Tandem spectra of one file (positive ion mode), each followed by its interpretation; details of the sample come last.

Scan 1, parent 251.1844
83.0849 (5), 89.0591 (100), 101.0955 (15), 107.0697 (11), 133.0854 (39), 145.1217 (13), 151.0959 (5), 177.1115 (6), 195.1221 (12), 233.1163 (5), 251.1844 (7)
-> C12H26O5, seen as [M+H]+. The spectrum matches Tetraethyleneglycol monobutyl ether, CCCCOCCOCCOCCOCCO (MSI level 2). Regioisomers cannot be ruled out by MS2. RT 5.1 min.
Fragment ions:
m/z 251.1844 C12H27O5+ (precursor)
m/z 195.1221 C8H19O5+ (*OCCOCCOCCOCCO)
m/z 177.1115 C8H17O4+ (*CCOCCOCCOCCO)
m/z 151.0959 C6H15O4+ (*OCCOCCOCCO)
m/z 145.1217 C8H17O2+ (*CCOCCOCCCC)
m/z 133.0854 C6H13O3+ (*CCOCCOCCO)
m/z 107.0697 C4H11O3+ (*OCCOCCO)
m/z 101.0955 C6H13O+ (*CCOCCCC)
m/z 89.0591 C4H9O2+ (*CCOCCO)
m/z 83.0849 C6H11+

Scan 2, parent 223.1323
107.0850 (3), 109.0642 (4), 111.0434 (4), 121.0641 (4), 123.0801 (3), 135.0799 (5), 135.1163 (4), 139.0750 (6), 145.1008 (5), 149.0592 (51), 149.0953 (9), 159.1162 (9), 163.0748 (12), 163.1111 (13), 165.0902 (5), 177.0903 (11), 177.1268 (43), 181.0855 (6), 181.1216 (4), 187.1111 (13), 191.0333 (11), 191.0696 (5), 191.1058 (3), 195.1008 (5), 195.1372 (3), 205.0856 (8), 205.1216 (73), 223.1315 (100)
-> Composition C13H19O3+; not identified further. (p = 1.00). RT 5.2 min.
Fragment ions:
m/z 223.1315 C13H19O3+ (precursor)
m/z 205.1216 C13H17O2+
m/z 195.1372 C12H19O2+
m/z 195.1008 C11H15O3+
m/z 191.1058 C12H15O2+
m/z 187.1111 C13H15O+
m/z 181.1216 C11H17O2+
m/z 181.0855 C10H13O3+
m/z 177.1268 C12H17O+
m/z 177.0903 C11H13O2+
m/z 165.0902 C10H13O2+
m/z 163.1111 C11H15O+
m/z 163.0748 C10H11O2+
m/z 159.1162 C12H15+
m/z 149.0953 C10H13O+
m/z 149.0592 C9H9O2+
m/z 145.1008 C11H13+
m/z 139.0750 C8H11O2+
m/z 135.1163 C10H15+
m/z 135.0799 C9H11O+
m/z 123.0801 C8H11O+
m/z 121.0641 C8H9O+
m/z 111.0434 C6H7O2+
m/z 109.0642 C7H9O+
m/z 107.0850 C8H11+

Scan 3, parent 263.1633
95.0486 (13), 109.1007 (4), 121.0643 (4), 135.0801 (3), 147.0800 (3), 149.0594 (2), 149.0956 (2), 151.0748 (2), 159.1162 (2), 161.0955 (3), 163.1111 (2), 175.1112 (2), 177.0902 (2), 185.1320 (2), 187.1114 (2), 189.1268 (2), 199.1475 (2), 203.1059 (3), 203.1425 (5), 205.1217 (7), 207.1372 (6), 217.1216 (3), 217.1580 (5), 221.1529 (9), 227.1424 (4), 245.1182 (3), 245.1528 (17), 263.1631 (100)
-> Composition C16H23O3+; not identified further. (p = 1.00). RT 6.0 min.
Fragment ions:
m/z 263.1631 C16H23O3+ (precursor)
m/z 245.1528 C16H21O2+
m/z 227.1424 C16H19O+
m/z 221.1529 C14H21O2+
m/z 217.1580 C15H21O+
m/z 217.1216 C14H17O2+
m/z 207.1372 C13H19O2+
m/z 205.1217 C13H17O2+
m/z 203.1425 C14H19O+
m/z 203.1059 C13H15O2+
m/z 199.1475 C15H19+
m/z 189.1268 C13H17O+
m/z 187.1114 C13H15O+
m/z 185.1320 C14H17+
m/z 177.0902 C11H13O2+
m/z 175.1112 C12H15O+
m/z 163.1111 C11H15O+
m/z 161.0955 C11H13O+
m/z 159.1162 C12H15+
m/z 151.0748 C9H11O2+
m/z 149.0956 C10H13O+
m/z 149.0594 C9H9O2+
m/z 147.0800 C10H11O+
m/z 135.0801 C9H11O+
m/z 121.0643 C8H9O+
m/z 109.1007 C8H13+
m/z 95.0486 C6H7O+

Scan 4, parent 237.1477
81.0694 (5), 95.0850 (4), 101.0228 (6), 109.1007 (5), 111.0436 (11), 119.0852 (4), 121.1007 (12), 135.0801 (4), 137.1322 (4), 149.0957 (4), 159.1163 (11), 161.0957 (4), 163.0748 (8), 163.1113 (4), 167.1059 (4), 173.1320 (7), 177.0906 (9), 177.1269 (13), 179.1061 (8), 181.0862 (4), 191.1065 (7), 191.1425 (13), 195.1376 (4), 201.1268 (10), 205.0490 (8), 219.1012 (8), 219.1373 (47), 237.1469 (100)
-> Composition C14H21O3+; not identified further. (p = 1.00). RT 6.1 min.
Fragment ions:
m/z 237.1469 C14H21O3+ (precursor)
m/z 219.1373 C14H19O2+
m/z 201.1268 C14H17O+
m/z 195.1376 C12H19O2+
m/z 191.1425 C13H19O+
m/z 191.1065 C12H15O2+
m/z 179.1061 C11H15O2+
m/z 177.1269 C12H17O+
m/z 177.0906 C11H13O2+
m/z 173.1320 C13H17+
m/z 167.1059 C10H15O2+
m/z 163.1113 C11H15O+
m/z 163.0748 C10H11O2+
m/z 161.0957 C11H13O+
m/z 159.1163 C12H15+
m/z 149.0957 C10H13O+
m/z 137.1322 C10H17+
m/z 135.0801 C9H11O+
m/z 121.1007 C9H13+
m/z 119.0852 C9H11+
m/z 111.0436 C6H7O2+
m/z 109.1007 C8H13+
m/z 101.0228 C4H5O3+
m/z 95.0850 C7H11+
m/z 81.0694 C6H9+

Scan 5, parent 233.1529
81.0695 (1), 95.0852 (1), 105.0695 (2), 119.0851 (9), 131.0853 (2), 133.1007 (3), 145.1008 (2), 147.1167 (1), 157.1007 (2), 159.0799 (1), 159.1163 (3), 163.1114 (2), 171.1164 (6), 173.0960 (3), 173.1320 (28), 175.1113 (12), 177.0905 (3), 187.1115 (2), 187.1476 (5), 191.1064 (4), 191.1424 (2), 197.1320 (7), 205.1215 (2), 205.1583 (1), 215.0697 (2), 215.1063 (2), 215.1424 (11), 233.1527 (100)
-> Composition C15H21O2+; not identified further. (p = 1.00). RT 6.2 min.
Fragment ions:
m/z 233.1527 C15H21O2+ (precursor)
m/z 215.1424 C15H19O+
m/z 205.1583 C14H21O+
m/z 205.1215 C13H17O2+
m/z 197.1320 C15H17+
m/z 191.1424 C13H19O+
m/z 191.1064 C12H15O2+
m/z 187.1476 C14H19+
m/z 187.1115 C13H15O+
m/z 177.0905 C11H13O2+
m/z 175.1113 C12H15O+
m/z 173.1320 C13H17+
m/z 173.0960 C12H13O+
m/z 171.1164 C13H15+
m/z 163.1114 C11H15O+
m/z 159.1163 C12H15+
m/z 159.0799 C11H11O+
m/z 157.1007 C12H13+
m/z 147.1167 C11H15+
m/z 145.1008 C11H13+
m/z 133.1007 C10H13+
m/z 131.0853 C10H11+
m/z 119.0851 C9H11+
m/z 105.0695 C8H9+
m/z 95.0852 C7H11+
m/z 81.0695 C6H9+

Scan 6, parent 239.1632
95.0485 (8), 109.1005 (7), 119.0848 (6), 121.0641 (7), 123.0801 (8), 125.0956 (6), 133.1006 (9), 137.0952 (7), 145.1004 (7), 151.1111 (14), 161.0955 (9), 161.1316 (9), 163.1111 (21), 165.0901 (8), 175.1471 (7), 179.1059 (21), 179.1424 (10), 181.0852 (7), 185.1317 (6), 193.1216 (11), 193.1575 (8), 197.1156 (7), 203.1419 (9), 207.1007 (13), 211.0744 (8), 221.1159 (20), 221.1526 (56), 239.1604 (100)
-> Not annotated. RT 6.5 min.

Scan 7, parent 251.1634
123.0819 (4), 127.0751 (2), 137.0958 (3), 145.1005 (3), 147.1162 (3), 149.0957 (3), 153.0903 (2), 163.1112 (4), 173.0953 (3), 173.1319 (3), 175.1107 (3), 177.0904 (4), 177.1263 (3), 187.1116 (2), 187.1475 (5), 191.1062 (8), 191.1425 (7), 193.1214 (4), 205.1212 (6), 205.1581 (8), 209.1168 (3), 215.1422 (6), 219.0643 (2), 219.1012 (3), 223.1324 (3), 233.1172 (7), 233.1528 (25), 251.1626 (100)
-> C15H23O3+; most likely C15H22O3 as [M+H]+. No structure assigned. (p = 0.91). RT 6.6 min.
Fragment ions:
m/z 251.1626 C15H23O3+ (precursor)
m/z 233.1528 C15H21O2+
m/z 223.1324 C13H19O3+
m/z 215.1422 C15H19O+
m/z 209.1168 C12H17O3+
m/z 205.1581 C14H21O+
m/z 205.1212 C13H17O2+
m/z 193.1214 C12H17O2+
m/z 191.1425 C13H19O+
m/z 191.1062 C12H15O2+
m/z 187.1475 C14H19+
m/z 187.1116 C13H15O+
m/z 177.1263 C12H17O+
m/z 177.0904 C11H13O2+
m/z 175.1107 C12H15O+
m/z 173.1319 C13H17+
m/z 173.0953 C12H13O+
m/z 163.1112 C11H15O+
m/z 153.0903 C9H13O2+
m/z 149.0957 C10H13O+
m/z 147.1162 C11H15+
m/z 145.1005 C11H13+
m/z 137.0958 C9H13O+
m/z 127.0751 C7H11O2+

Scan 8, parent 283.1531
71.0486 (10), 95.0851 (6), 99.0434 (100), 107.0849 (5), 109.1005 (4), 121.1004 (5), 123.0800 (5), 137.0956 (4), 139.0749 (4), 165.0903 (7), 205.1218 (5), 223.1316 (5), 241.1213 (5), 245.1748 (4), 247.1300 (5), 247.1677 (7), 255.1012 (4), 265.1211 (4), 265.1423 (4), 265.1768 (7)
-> Composition C15H23O5+; not identified further. (p = 1.00). RT 6.9 min.
Possible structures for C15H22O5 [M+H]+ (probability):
artemisinin, CC1CCC2C(C)C(=O)OC3OC4(C)CCC1C32OO4 (0.08)
2,5,8,11,14-Pentadecanepentone, CC(=O)CCC(=O)CCC(=O)CCC(=O)CCC(C)=O (0.05)
none of these (0.87)
Fragment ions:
m/z 265.1423 C15H21O4+
m/z 223.1316 C13H19O3+
m/z 205.1218 C13H17O2+
m/z 165.0903 C10H13O2+
m/z 139.0749 C8H11O2+
m/z 137.0956 C9H13O+
m/z 123.0800 C8H11O+
m/z 121.1004 C9H13+
m/z 109.1005 C8H13+
m/z 107.0849 C8H11+
m/z 99.0434 C5H7O2+
m/z 95.0851 C7H11+
m/z 71.0486 C4H7O+

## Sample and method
Source given for the study: environmental samples
Acquired on: LTQ Orbitrap Elite
Study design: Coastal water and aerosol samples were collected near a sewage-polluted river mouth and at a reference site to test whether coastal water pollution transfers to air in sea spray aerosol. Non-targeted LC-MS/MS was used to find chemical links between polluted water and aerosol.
Sample metadata: material: sea spray aerosol on filter
Title: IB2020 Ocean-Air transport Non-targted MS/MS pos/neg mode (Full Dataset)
